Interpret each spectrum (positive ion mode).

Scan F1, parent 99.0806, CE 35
55.0545 124 C4H7+ (loss of C2H4O)
57.0338 100 C3H5O+ (loss of C3H6)
66.0507 76
79.0546 524
81.0703 999 C6H9+ (loss of H2O)
95.0495 77
99.0808 331 C6H11O+ precursor
ID: Ion C6H11O+, likely [M+H]+ of C6H10O; structure open. RT = 63 s.
Candidates for C6H10O [M+H]+, with the chance of each: Cyclohexanone, O=C1CCCCC1: 12% | 4-Hexenal, CC=CCCC=O: 6% | 5-Hexene-2-one, C=CCCC(C)=O: 3% | none of these: 79%

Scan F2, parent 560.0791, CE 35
97.0289 69 C5H5O2+
136.0623 999 C5H6N5+
232.0835 29
348.0716 402
348.0957 21
428.0388 76 C10H16N5O10P2+ (loss of C5H8O4)
ID: [M+H]+ of C15H23N5O14P2: Adenosine 5'-diphosphoribose, Nc1ncnc2c1ncn2C1OC(COP(=O)(O)OP(=O)(O)OCC(O)C(O)C(O)C=O)C(O)C1O, or an isomer much like it. Likely class: Purine nucleotides. RT = 62 s.
Candidates for C15H23N5O14P2 [M+H]+, with the chance of each: Adenosine 5'-diphosphoribose, Nc1ncnc2c1ncn2C1OC(COP(=O)(O)OP(=O)(O)OCC2OC(O)C(O)C2O)C(O)C1O: 13% | none of these: 87%

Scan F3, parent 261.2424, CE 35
57.0703 379 C4H9+
57.9940 28
59.0495 999 C3H7O+
71.0859 310 C5H11+ (loss of C10H22O3)
79.0215 51
85.1016 194 C6H13+ (loss of C9H20O3)
90.1087 30
96.9459 28
103.0758 322 C5H11O2+ (loss of C10H22O)
ID: Ion C15H33O3+, likely [M+H]+ of C15H32O3; structure open. Likely class: Organooxygen compounds. RT = 63 s.
Candidates for C15H32O3 [M+H]+, with the chance of each: 1-[2-(2-methoxyethoxy)ethoxy]decane, CCCCCCCCCCOCCOCCOC: 45% | none of these: 55%

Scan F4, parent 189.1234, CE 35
55.0181 43 C3H3O+ (loss of C5H14N2O2)
55.0544 57 C4H7+ (loss of C4H10N2O3)
72.0446 22 C3H6NO+ (loss of C5H11NO2)
72.0812 999 C4H10N+ (piece *CCCCN)
73.0289 83 C3H5O2+ (loss of C5H12N2O)
84.0447 46 C4H6NO+ (loss of C4H11NO2)
98.0604 23 C5H8NO+ (loss of C3H9NO2)
100.0398 187 C4H6NO2+ (loss of C4H11NO)
101.0238 139 C4H5O3+ (piece *C(=O)CCC(=O)O)
112.0398 40 C5H6NO2+ (loss of C3H11NO)
125.0604 29 C7H9O2+ (loss of CH8N2O)
126.0917 39 C7H12NO+ (loss of CH5NO2)
154.0868 271 C8H12NO2+ (loss of H2O + NH3)
171.1133 67
172.0974 459 C8H14NO3+ (loss of NH3)
189.1239 178 C8H17N2O3+ precursor
ID: [M+H]+ of C8H16N2O3; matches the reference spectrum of O=C(O)CCC(=O)NCCCCN. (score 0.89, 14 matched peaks). RT = 64 s

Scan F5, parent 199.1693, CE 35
51.9921 28
55.0547 202 C4H7+ (loss of C8H16O2)
57.0702 48 C4H9+ (loss of C8H14O2)
67.0545 66 C5H7+ (loss of C7H16O2)
69.0703 999 C5H9+ (loss of C7H14O2)
71.0859 44 C5H11+ (loss of C7H12O2)
74.0967 106
83.0858 113 C6H11+ (loss of C6H12O2)
84.9601 281
95.0857 29
100.0761 34
111.1173 327 C8H15+ (loss of C4H8O2)
129.0673 32
140.1633 29
170.1550 29
180.9841 45
190.1224 34
ID: Ion formula C12H23O2+; adduct and structure open. RT = 64 s.
Candidates, with the chance of each: CC(C)C(=O)OCC(C)(C)C(O)C(C)C as [M+H-H2O]+: 16% | (1-hydroxy-2,2,4-trimethylpentan-3-yl) 2-methylpropanoate, CC(C)C(=O)OC(C(C)C)C(C)(C)CO as [M+H-H2O]+: 7% | [(Z)-oct-5-enyl] 2-methylpropanoate, CCC=CCCCCOC(=O)C(C)C as [M+H]+: 4% | none of these: 73%

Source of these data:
Sample origin: Vibrio cholerae
Mass spectrometer: Thermo Fusion Orbitrap
Study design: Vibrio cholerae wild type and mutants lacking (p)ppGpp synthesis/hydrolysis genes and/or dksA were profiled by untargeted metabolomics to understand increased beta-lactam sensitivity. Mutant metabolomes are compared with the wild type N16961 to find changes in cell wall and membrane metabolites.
Material: bacterial cells
Strain: N16961 background
Method: rp pos
This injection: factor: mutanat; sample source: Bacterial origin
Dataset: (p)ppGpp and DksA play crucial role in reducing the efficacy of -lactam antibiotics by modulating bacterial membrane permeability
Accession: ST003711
